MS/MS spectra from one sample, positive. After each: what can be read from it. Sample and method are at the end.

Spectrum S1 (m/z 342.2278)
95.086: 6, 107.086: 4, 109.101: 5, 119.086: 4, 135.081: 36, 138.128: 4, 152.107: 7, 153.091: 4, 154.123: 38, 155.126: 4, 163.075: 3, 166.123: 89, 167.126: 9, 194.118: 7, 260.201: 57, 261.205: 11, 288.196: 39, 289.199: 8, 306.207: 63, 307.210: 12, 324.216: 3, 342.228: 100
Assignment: Ion C18H32NO5+, likely [M+H]+ of C18H31NO5; structure open. Retention 3.0 min.
Assigned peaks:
m/z 342.228 C18H32NO5+ precursor
m/z 306.207 C18H28NO3+ loss of 2 H2O
m/z 288.196 C18H26NO2+ loss of 3 H2O
m/z 260.201 C17H26NO+ loss of CH6O4
m/z 194.118 C11H16NO2+ loss of C7H16O3
m/z 166.123 C10H16NO+ loss of C8H16O4
m/z 154.123 C9H16NO+ loss of C9H16O4
m/z 153.091 C9H13O2+ loss of C9H19NO3
m/z 152.107 C9H14NO+ loss of C9H18O4
m/z 138.128 C9H16N+
m/z 135.081 C9H11O+
m/z 119.086 C9H11+
m/z 109.101 C8H13+
m/z 107.086 C8H11+
m/z 95.086 C7H11+

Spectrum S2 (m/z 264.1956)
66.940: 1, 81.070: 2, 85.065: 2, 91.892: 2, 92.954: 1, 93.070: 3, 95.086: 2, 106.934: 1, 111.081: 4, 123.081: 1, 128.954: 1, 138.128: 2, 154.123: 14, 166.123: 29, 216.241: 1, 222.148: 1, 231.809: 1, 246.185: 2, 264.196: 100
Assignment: The ion is C16H26NO2+. Retention 3.9 min.
Assigned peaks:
m/z 264.196 C16H26NO2+ precursor
m/z 246.185 C16H24NO+ loss of H2O
m/z 222.148 C13H20NO2+ loss of C3H6
m/z 166.123 C10H16NO+ loss of C6H10O
m/z 154.123 C9H16NO+ loss of C7H10O
m/z 138.128 C9H16N+ loss of C7H10O2
m/z 123.081 C8H11O+ loss of C8H15NO
m/z 111.081 C7H11O+ loss of C9H15NO
m/z 95.086 C7H11+ loss of C9H15NO2
m/z 93.070 C7H9+ loss of C9H17NO2
m/z 85.065 C5H9O+ loss of C11H17NO
m/z 81.070 C6H9+ loss of C10H17NO2

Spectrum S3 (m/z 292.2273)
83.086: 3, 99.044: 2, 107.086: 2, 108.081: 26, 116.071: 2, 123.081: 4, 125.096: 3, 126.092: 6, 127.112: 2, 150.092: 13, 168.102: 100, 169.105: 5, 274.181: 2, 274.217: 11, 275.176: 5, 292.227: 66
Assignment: The ion is C18H30NO2+. Retention 3.5 min.
Assigned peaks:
m/z 292.227 C18H30NO2+ precursor
m/z 274.217 C18H28NO+ loss of H2O
m/z 168.102 C9H14NO2+ loss of C9H16
m/z 150.092 C9H12NO+ loss of C9H18O
m/z 126.092 C7H12NO+ loss of C11H18O
m/z 108.081 C7H10N+ loss of C11H20O2

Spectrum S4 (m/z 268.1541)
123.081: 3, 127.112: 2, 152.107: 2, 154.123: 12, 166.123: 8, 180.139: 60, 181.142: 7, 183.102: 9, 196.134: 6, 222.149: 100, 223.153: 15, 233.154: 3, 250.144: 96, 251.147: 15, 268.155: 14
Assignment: Ion C14H22NO4+, likely [M+H]+ of C14H21NO4; structure open. Retention 3.4 min.
Assigned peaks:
m/z 268.155 C14H22NO4+ precursor
m/z 250.144 C14H20NO3+ loss of H2O
m/z 222.149 C13H20NO2+ loss of CH2O2
m/z 196.134 C11H18NO2+ loss of C3H4O2
m/z 183.102 C10H15O3+ loss of C4H7NO
m/z 180.139 C11H18NO+ loss of C3H4O3
m/z 166.123 C10H16NO+ loss of C4H6O3
m/z 154.123 C9H16NO+ loss of C5H6O3

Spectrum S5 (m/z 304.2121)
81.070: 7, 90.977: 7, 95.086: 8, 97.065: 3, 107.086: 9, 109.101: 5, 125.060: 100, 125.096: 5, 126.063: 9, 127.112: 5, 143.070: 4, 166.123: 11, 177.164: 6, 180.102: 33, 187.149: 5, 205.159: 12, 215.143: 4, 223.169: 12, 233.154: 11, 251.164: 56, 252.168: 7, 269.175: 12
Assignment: Ion C15H30NO5+, likely [M+NH4]+ of C15H26O5; structure open. Retention 3.8 min.
Assigned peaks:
m/z 269.175 C15H25O4+ loss of H2O + NH3
m/z 251.164 C15H23O3+ loss of 2 H2O + NH3
m/z 233.154 C15H21O2+ loss of H9NO3
m/z 223.169 C14H23O2+ loss of CH7NO3
m/z 205.159 C14H21O+ loss of CH9NO4
m/z 187.149 C14H19+ loss of CH11NO5
m/z 177.164 C13H21+ loss of C2H9NO5
m/z 166.123 C10H16NO+ loss of C5H14O4
m/z 127.112 C8H15O+ loss of C7H15NO4
m/z 125.096 C8H13O+ loss of C7H17NO4
m/z 125.060 C7H9O2+ loss of C8H21NO3
m/z 109.101 C8H13+ loss of C7H17NO5
m/z 107.086 C8H11+ loss of C7H19NO5
m/z 95.086 C7H11+
m/z 81.070 C6H9+
Possible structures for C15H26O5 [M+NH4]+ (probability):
7-oxopentadecanedioic acid, O=C(O)CCCCCCCC(=O)CCCCCC(=O)O, p=0.11
none of these, p=0.89

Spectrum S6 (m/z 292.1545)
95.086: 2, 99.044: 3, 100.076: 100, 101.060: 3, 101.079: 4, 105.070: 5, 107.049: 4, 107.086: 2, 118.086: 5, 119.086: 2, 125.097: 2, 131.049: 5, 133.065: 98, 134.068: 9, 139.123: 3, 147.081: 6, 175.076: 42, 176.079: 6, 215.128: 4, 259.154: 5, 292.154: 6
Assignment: The ion is C16H22NO4+. Retention 3.2 min.
Assigned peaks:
m/z 292.154 C16H22NO4+ precursor
m/z 175.076 C11H11O2+ loss of C5H11NO2
m/z 147.081 C10H11O+ loss of C6H11NO3
m/z 133.065 C9H9O+ loss of C7H13NO3
m/z 131.049 C9H7O+ loss of C7H15NO3
m/z 118.086 C5H12NO2+ loss of C11H10O2
m/z 107.049 C7H7O+ loss of C9H15NO3
m/z 105.070 C8H9+ loss of C8H13NO4
m/z 100.076 C5H10NO+ loss of C11H12O3

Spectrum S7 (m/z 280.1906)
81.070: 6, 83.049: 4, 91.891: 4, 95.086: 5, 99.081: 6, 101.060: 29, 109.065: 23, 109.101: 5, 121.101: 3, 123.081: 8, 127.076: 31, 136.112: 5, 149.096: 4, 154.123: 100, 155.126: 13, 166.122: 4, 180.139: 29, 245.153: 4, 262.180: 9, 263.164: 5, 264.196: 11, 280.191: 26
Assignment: The ion is C16H26NO3+. Retention 4.0 min.
Assigned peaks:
m/z 280.191 C16H26NO3+ precursor
m/z 263.164 C16H23O3+ loss of NH3
m/z 262.180 C16H24NO2+ loss of H2O
m/z 180.139 C11H18NO+ loss of C5H8O2
m/z 154.123 C9H16NO+ loss of C7H10O2
m/z 136.112 C9H14N+ loss of C7H12O3
m/z 127.076 C7H11O2+ loss of C9H15NO
m/z 123.081 C8H11O+ loss of C8H15NO2
m/z 109.101 C8H13+ loss of C8H13NO3
m/z 109.065 C7H9O+ loss of C9H17NO2
m/z 101.060 C5H9O2+ loss of C11H17NO
m/z 99.081 C6H11O+ loss of C10H15NO2
m/z 95.086 C7H11+ loss of C9H15NO3
m/z 81.070 C6H9+ loss of C10H17NO3

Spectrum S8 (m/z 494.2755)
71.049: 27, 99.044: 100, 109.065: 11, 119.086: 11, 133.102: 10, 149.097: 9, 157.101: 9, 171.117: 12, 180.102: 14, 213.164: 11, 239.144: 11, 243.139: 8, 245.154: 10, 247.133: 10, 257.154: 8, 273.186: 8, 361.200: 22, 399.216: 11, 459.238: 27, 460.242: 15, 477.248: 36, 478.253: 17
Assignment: Ion C26H40NO8+, likely [M+NH4]+ of C26H36O8; structure open. Retention 3.2 min.
Assigned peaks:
m/z 477.248 C26H37O8+ loss of NH3
m/z 459.238 C26H35O7+ loss of H2O + NH3
m/z 399.216 C24H31O5+ loss of C2H9NO3
m/z 361.200 C21H29O5+ loss of C5H11NO3
m/z 273.186 C18H25O2+
m/z 257.154 C17H21O2+
m/z 247.133 C15H19O3+
m/z 245.154 C16H21O2+
m/z 243.139 C16H19O2+
m/z 239.144 C17H19O+
m/z 213.164 C16H21+
m/z 180.102 C10H14NO2+
m/z 171.117 C13H15+
m/z 157.101 C12H13+
m/z 149.097 C10H13O+
m/z 133.102 C10H13+
m/z 119.086 C9H11+
m/z 109.065 C7H9O+
m/z 99.044 C5H7O2+
m/z 71.049 C4H7O+

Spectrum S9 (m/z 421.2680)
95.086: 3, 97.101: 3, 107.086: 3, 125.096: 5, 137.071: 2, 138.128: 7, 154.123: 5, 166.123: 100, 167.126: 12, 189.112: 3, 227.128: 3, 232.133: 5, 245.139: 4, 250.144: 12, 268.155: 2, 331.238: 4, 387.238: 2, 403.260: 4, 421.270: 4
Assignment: The ion is C23H37N2O5+. Retention 3.9 min.
Assigned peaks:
m/z 421.270 C23H37N2O5+ precursor
m/z 250.144 C14H20NO3+ loss of C9H17NO2
m/z 232.133 C14H18NO2+ loss of C9H19NO3
m/z 166.123 C10H16NO+
m/z 154.123 C9H16NO+
m/z 138.128 C9H16N+
m/z 125.096 C8H13O+

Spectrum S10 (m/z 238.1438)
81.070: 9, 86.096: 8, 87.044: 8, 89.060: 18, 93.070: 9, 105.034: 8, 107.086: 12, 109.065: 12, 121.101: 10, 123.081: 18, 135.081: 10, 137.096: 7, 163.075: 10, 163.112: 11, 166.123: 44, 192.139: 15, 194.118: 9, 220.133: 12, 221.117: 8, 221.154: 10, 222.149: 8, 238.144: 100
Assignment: The ion is C13H20NO3+. Retention 3.4 min.
Assigned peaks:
m/z 238.144 C13H20NO3+ precursor
m/z 221.117 C13H17O3+ loss of NH3
m/z 220.133 C13H18NO2+ loss of H2O
m/z 194.118 C11H16NO2+ loss of C2H4O
m/z 192.139 C12H18NO+ loss of CH2O2
m/z 166.123 C10H16NO+ loss of C3H4O2
m/z 163.112 C11H15O+ loss of C2H5NO2
m/z 163.075 C10H11O2+ loss of C3H9NO
m/z 137.096 C9H13O+ loss of C4H7NO2
m/z 135.081 C9H11O+ loss of C4H9NO2
m/z 123.081 C8H11O+ loss of C5H9NO2
m/z 121.101 C9H13+ loss of C4H7NO3
m/z 109.065 C7H9O+ loss of C6H11NO2
m/z 107.086 C8H11+ loss of C5H9NO3
m/z 105.034 C7H5O+ loss of C6H15NO2
m/z 93.070 C7H9+ loss of C6H11NO3
m/z 87.044 C4H7O2+ loss of C9H13NO
m/z 86.096 C5H12N+ loss of C8H8O3
m/z 81.070 C6H9+ loss of C7H11NO3

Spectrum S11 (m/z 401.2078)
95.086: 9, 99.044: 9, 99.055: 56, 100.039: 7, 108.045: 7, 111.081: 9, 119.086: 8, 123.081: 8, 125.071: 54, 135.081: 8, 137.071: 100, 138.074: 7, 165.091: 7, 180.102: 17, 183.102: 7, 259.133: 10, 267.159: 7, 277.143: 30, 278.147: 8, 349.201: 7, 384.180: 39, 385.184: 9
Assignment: The ion is C22H29N2O5+. Retention 3.6 min.
Assigned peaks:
m/z 384.180 C22H26NO5+ loss of NH3
m/z 277.143 C16H21O4+ loss of C6H8N2O
m/z 267.159 C15H23O4+ loss of C7H6N2O
m/z 259.133 C16H19O3+ loss of C6H10N2O2
m/z 183.102 C10H15O3+
m/z 180.102 C10H14NO2+
m/z 165.091 C10H13O2+
m/z 137.071 C7H9N2O+
m/z 135.081 C9H11O+
m/z 125.071 C6H9N2O+
m/z 123.081 C8H11O+
m/z 119.086 C9H11+
m/z 111.081 C7H11O+
m/z 108.045 C6H6NO+
m/z 100.039 C4H6NO2+
m/z 99.055 C4H7N2O+
m/z 99.044 C5H7O2+
m/z 95.086 C7H11+

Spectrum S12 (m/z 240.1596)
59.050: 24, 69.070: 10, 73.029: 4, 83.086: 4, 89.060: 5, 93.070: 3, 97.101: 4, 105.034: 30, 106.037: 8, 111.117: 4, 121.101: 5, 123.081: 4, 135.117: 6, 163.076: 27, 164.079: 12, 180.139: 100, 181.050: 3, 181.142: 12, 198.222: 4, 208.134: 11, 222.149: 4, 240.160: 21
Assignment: The ion is C13H22NO3+. Retention 4.1 min.
Assigned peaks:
m/z 240.160 C13H22NO3+ precursor
m/z 208.134 C12H18NO2+ loss of CH4O
m/z 180.139 C11H18NO+ loss of C2H4O2
m/z 163.076 C10H11O2+ loss of C3H11NO
m/z 135.117 C10H15+ loss of C3H7NO3
m/z 121.101 C9H13+ loss of C4H9NO3
m/z 105.034 C7H5O+ loss of C6H17NO2
m/z 83.086 C6H11+ loss of C7H11NO3
m/z 69.070 C5H9+ loss of C8H13NO3
m/z 59.050 C3H7O+ loss of C10H15NO2

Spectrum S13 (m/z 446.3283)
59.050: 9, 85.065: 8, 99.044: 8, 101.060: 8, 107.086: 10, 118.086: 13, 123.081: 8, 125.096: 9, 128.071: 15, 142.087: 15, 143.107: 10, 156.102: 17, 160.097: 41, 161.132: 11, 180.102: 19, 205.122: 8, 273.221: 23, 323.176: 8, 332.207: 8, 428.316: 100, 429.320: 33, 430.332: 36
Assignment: The ion is C27H44NO4+. Retention 3.5 min.
Assigned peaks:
m/z 428.316 C27H42NO3+ loss of H2O
m/z 273.221 C19H29O+ loss of C8H15NO3
m/z 205.122 C13H17O2+
m/z 180.102 C10H14NO2+
m/z 161.132 C12H17+
m/z 160.097 C7H14NO3+
m/z 156.102 C8H14NO2+
m/z 143.107 C8H15O2+
m/z 142.087 C7H12NO2+
m/z 128.071 C6H10NO2+
m/z 125.096 C8H13O+
m/z 123.081 C8H11O+
m/z 118.086 C5H12NO2+
m/z 107.086 C8H11+
m/z 101.060 C5H9O2+
m/z 99.044 C5H7O2+
m/z 85.065 C5H9O+
m/z 59.050 C3H7O+

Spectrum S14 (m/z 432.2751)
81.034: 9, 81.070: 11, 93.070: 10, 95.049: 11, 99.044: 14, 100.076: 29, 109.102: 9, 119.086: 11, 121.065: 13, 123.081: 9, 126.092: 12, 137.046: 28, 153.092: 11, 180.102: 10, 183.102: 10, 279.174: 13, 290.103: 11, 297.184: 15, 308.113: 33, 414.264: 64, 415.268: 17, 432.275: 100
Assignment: The ion is C25H38NO5+. Retention 3.3 min.
Assigned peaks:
m/z 432.275 C25H38NO5+ precursor
m/z 414.264 C25H36NO4+ loss of H2O
m/z 297.184 C20H25O2+ loss of C5H13NO3
m/z 290.103 C15H16NO5+ loss of C10H22
m/z 183.102 C10H15O3+
m/z 180.102 C10H14NO2+
m/z 153.092 C9H13O2+
m/z 126.092 C7H12NO+
m/z 123.081 C8H11O+
m/z 121.065 C8H9O+
m/z 119.086 C9H11+
m/z 109.102 C8H13+
m/z 100.076 C5H10NO+
m/z 99.044 C5H7O2+
m/z 95.049 C6H7O+
m/z 93.070 C7H9+
m/z 81.070 C6H9+
m/z 81.034 C5H5O+

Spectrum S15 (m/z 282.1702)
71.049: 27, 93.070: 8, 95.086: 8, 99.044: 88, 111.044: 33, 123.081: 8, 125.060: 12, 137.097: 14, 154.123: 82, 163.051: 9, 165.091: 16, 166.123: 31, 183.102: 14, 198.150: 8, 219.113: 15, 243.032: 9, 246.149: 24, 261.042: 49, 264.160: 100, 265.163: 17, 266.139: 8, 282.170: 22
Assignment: The ion is C15H24NO4+. Retention 3.1 min.
Assigned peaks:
m/z 282.170 C15H24NO4+ precursor
m/z 266.139 C14H20NO4+ loss of CH4
m/z 264.160 C15H22NO3+ loss of H2O
m/z 246.149 C15H20NO2+ loss of 2 H2O
m/z 198.150 C11H20NO2+ loss of C4H4O2
m/z 183.102 C10H15O3+ loss of C5H9NO
m/z 166.123 C10H16NO+ loss of C5H8O3
m/z 165.091 C10H13O2+ loss of C5H11NO2
m/z 154.123 C9H16NO+ loss of C6H8O3
m/z 137.097 C9H13O+ loss of C6H11NO3
m/z 125.060 C7H9O2+ loss of C8H15NO2
m/z 123.081 C8H11O+ loss of C7H13NO3
m/z 111.044 C6H7O2+ loss of C9H17NO2
m/z 99.044 C5H7O2+ loss of C10H17NO2
m/z 95.086 C7H11+ loss of C8H13NO4
m/z 93.070 C7H9+ loss of C8H15NO4
m/z 71.049 C4H7O+

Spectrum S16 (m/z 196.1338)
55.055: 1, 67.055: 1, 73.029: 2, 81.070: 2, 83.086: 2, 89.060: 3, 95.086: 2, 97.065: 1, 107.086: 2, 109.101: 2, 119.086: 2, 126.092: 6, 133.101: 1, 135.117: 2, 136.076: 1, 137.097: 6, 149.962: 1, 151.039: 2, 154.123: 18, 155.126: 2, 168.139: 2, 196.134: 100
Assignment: Best ion formula, uncertain: C11H18NO2+. Retention 3.3 min.
Assigned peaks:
m/z 196.134 C11H18NO2+ precursor
m/z 168.139 C10H18NO+ loss of CO
m/z 154.123 C9H16NO+ loss of C2H2O
m/z 137.097 C9H13O+ loss of C2H5NO
m/z 136.076 C8H10NO+ loss of C3H8O
m/z 135.117 C10H15+ loss of CH3NO2
m/z 133.101 C10H13+ loss of CH5NO2
m/z 126.092 C7H12NO+ loss of C4H6O
m/z 119.086 C9H11+ loss of C2H7NO2
m/z 109.101 C8H13+ loss of C3H5NO2
m/z 107.086 C8H11+ loss of C3H7NO2
m/z 97.065 C6H9O+ loss of C5H9NO
m/z 95.086 C7H11+ loss of C4H7NO2
m/z 83.086 C6H11+ loss of C5H7NO2
m/z 81.070 C6H9+ loss of C5H9NO2
m/z 73.029 C3H5O2+ loss of C8H13N
m/z 67.055 C5H7+ loss of C6H11NO2
m/z 55.055 C4H7+ loss of C7H11NO2

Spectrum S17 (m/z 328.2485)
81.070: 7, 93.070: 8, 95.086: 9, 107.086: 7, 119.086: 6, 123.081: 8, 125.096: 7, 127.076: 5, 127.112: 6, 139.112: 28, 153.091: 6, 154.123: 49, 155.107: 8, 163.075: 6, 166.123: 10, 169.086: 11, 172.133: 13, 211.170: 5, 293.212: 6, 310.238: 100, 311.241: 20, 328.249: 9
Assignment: Ion C18H34NO4+, likely [M+H]+ of C18H33NO4; structure open. Retention 3.5 min.
Assigned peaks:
m/z 328.249 C18H34NO4+ precursor
m/z 310.238 C18H32NO3+ loss of H2O
m/z 293.212 C18H29O3+ loss of H2O + NH3
m/z 211.170 C13H23O2+ loss of C5H11NO2
m/z 172.133 C9H18NO2+ loss of C9H16O2
m/z 169.086 C9H13O3+ loss of C9H21NO
m/z 166.123 C10H16NO+ loss of C8H18O3
m/z 163.075 C10H11O2+ loss of C8H23NO2
m/z 155.107 C9H15O2+ loss of C9H19NO2
m/z 154.123 C9H16NO+ loss of C9H18O3
m/z 153.091 C9H13O2+ loss of C9H21NO2
m/z 139.112 C9H15O+ loss of C9H19NO3
m/z 127.112 C8H15O+
m/z 127.076 C7H11O2+
m/z 125.096 C8H13O+
m/z 123.081 C8H11O+
m/z 119.086 C9H11+
m/z 107.086 C8H11+
m/z 95.086 C7H11+
m/z 93.070 C7H9+
m/z 81.070 C6H9+

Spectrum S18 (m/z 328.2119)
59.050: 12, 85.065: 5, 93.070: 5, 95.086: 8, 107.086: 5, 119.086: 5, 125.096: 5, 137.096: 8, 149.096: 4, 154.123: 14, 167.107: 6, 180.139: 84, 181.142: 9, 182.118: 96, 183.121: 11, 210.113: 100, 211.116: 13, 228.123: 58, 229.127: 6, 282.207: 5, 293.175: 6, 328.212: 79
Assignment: Best ion formula, uncertain: C17H30NO5+. Another ion of the same compound would help confirm this. Retention 3.2 min.
Assigned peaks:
m/z 328.212 C17H30NO5+ precursor
m/z 293.175 C17H25O4+ loss of H2O + NH3
m/z 282.207 C16H28NO3+ loss of CH2O2
m/z 228.123 C11H18NO4+ loss of C6H12O
m/z 210.113 C11H16NO3+ loss of C6H14O2
m/z 182.118 C10H16NO2+ loss of C7H14O3
m/z 180.139 C11H18NO+ loss of C6H12O4
m/z 167.107 C10H15O2+ loss of C7H15NO3
m/z 154.123 C9H16NO+ loss of C8H14O4
m/z 149.096 C10H13O+ loss of C7H17NO4
m/z 137.096 C9H13O+ loss of C8H17NO4
m/z 125.096 C8H13O+
m/z 119.086 C9H11+
m/z 107.086 C8H11+
m/z 95.086 C7H11+
m/z 93.070 C7H9+
m/z 85.065 C5H9O+
m/z 59.050 C3H7O+

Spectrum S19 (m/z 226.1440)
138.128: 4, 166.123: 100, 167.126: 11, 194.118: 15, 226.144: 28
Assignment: Ion C12H20NO3+, likely [M+H]+ of C12H19NO3; structure open. Likely class: Carboxylic acids and derivatives. Retention 3.7 min.
Assigned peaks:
m/z 226.144 C12H20NO3+ precursor
m/z 194.118 C11H16NO2+ loss of CH4O
m/z 166.123 C10H16NO+ loss of C2H4O2
Possible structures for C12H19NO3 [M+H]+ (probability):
methyl 2-(3-oxo-2-azaspiro[4.5]decan-2-yl)acetate, COC(=O)CN1CC2(CCCCC2)CC1=O (in silico), p=0.20
none of these, p=0.80

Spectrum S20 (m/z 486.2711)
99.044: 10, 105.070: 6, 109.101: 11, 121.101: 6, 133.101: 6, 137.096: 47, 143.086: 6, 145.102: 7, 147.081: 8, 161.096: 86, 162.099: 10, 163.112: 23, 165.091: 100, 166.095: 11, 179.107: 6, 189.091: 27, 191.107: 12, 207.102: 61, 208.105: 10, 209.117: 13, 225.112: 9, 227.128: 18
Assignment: Ion C24H40NO9+, likely [M+NH4]+ of C24H36O9; structure open. Retention 4.0 min.
Assigned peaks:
m/z 227.128 C12H19O4+
m/z 225.112 C12H17O4+
m/z 209.117 C12H17O3+
m/z 207.102 C12H15O3+
m/z 191.107 C12H15O2+
m/z 189.091 C12H13O2+
m/z 179.107 C11H15O2+
m/z 165.091 C10H13O2+
m/z 163.112 C11H15O+
m/z 161.096 C11H13O+
m/z 147.081 C10H11O+
m/z 145.102 C11H13+
m/z 143.086 C11H11+
m/z 137.096 C9H13O+
m/z 133.101 C10H13+
m/z 121.101 C9H13+
m/z 109.101 C8H13+
m/z 105.070 C8H9+
m/z 99.044 C5H7O2+

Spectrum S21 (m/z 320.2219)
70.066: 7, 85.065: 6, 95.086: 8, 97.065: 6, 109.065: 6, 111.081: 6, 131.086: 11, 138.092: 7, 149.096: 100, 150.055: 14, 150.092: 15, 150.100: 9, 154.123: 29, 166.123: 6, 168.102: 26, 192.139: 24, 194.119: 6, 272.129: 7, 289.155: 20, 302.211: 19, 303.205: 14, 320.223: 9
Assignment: The ion is C19H30NO3+. Retention 3.6 min.
Assigned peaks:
m/z 320.223 C19H30NO3+ precursor
m/z 302.211 C19H28NO2+ loss of H2O
m/z 194.119 C11H16NO2+ loss of C8H14O
m/z 192.139 C12H18NO+ loss of C7H12O2
m/z 168.102 C9H14NO2+ loss of C10H16O
m/z 166.123 C10H16NO+ loss of C9H14O2
m/z 154.123 C9H16NO+ loss of C10H14O2
m/z 150.092 C9H12NO+ loss of C10H18O2
m/z 150.055 C8H8NO2+ loss of C11H22O
m/z 149.096 C10H13O+ loss of C9H17NO2
m/z 138.092 C8H12NO+ loss of C11H18O2
m/z 131.086 C10H11+ loss of C9H19NO3
m/z 111.081 C7H11O+
m/z 109.065 C7H9O+
m/z 97.065 C6H9O+
m/z 95.086 C7H11+
m/z 85.065 C5H9O+
m/z 70.066 C4H8N+

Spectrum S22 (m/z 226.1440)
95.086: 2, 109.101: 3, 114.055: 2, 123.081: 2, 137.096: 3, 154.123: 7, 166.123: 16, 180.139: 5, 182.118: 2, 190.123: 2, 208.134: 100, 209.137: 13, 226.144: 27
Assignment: Ion C12H20NO3+, likely [M+H]+ of C12H19NO3; structure open. Retention 3.1 min.
Assigned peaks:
m/z 226.144 C12H20NO3+ precursor
m/z 208.134 C12H18NO2+ loss of H2O
m/z 180.139 C11H18NO+ loss of CH2O2
m/z 166.123 C10H16NO+ loss of C2H4O2
m/z 154.123 C9H16NO+ loss of C3H4O2

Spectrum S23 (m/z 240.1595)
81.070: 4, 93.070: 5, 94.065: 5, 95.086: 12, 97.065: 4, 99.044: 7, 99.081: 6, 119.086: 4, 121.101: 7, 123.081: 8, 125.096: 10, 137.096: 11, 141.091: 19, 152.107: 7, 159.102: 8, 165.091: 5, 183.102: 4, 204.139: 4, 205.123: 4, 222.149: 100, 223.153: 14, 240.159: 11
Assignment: Ion C13H22NO3+, likely [M+H]+ of C13H21NO3; structure open. Retention 3.2 min.
Assigned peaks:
m/z 240.159 C13H22NO3+ precursor
m/z 222.149 C13H20NO2+ loss of H2O
m/z 205.123 C13H17O2+ loss of H2O + NH3
m/z 183.102 C10H15O3+ loss of C3H7N
m/z 165.091 C10H13O2+ loss of C3H9NO
m/z 159.102 C8H15O3+ loss of C5H7N
m/z 152.107 C9H14NO+ loss of C4H8O2
m/z 141.091 C8H13O2+ loss of C5H9NO
m/z 137.096 C9H13O+ loss of C4H9NO2
m/z 125.096 C8H13O+ loss of C5H9NO2
m/z 123.081 C8H11O+ loss of C5H11NO2
m/z 121.101 C9H13+ loss of C4H9NO3
m/z 99.081 C6H11O+ loss of C7H11NO2
m/z 99.044 C5H7O2+ loss of C8H15NO
m/z 97.065 C6H9O+ loss of C7H13NO2
m/z 95.086 C7H11+ loss of C6H11NO3
m/z 94.065 C6H8N+ loss of C7H14O3
m/z 93.070 C7H9+ loss of C6H13NO3
m/z 81.070 C6H9+ loss of C7H13NO3

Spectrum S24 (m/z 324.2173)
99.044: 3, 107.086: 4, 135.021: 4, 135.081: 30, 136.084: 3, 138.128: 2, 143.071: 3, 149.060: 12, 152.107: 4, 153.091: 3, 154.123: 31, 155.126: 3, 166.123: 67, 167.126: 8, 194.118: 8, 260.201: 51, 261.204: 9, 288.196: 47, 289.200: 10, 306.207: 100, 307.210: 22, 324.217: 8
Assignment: Ion C18H30NO4+, likely [M+H]+ of C18H29NO4; structure open. Retention 4.1 min.
Assigned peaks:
m/z 324.217 C18H30NO4+ precursor
m/z 306.207 C18H28NO3+ loss of H2O
m/z 288.196 C18H26NO2+ loss of 2 H2O
m/z 260.201 C17H26NO+ loss of CH2O2 + H2O
m/z 194.118 C11H16NO2+ loss of C7H14O2
m/z 166.123 C10H16NO+ loss of C8H14O3
m/z 154.123 C9H16NO+ loss of C9H14O3
m/z 152.107 C9H14NO+ loss of C9H16O3
m/z 149.060 C9H9O2+ loss of C9H21NO2
m/z 135.081 C9H11O+ loss of C9H19NO3

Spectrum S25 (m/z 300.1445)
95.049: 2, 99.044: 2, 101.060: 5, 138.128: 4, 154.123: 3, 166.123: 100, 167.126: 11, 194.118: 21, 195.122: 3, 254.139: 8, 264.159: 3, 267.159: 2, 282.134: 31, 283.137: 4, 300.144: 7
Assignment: Best ion formula, uncertain: C14H22NO6+. Retention 3.2 min.
Assigned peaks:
m/z 300.144 C14H22NO6+ precursor
m/z 282.134 C14H20NO5+ loss of H2O
m/z 254.139 C13H20NO4+ loss of CH2O2
m/z 194.118 C11H16NO2+ loss of C3H6O4
m/z 166.123 C10H16NO+ loss of C4H6O5
m/z 138.128 C9H16N+ loss of C5H6O6
m/z 101.060 C5H9O2+ loss of C9H13NO4

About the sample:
Sample origin: Homo sapiens
MS platform: Q Exactive
Study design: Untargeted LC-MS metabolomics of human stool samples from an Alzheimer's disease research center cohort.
Material: stool
Project: U19 Stanford ADRC Samples
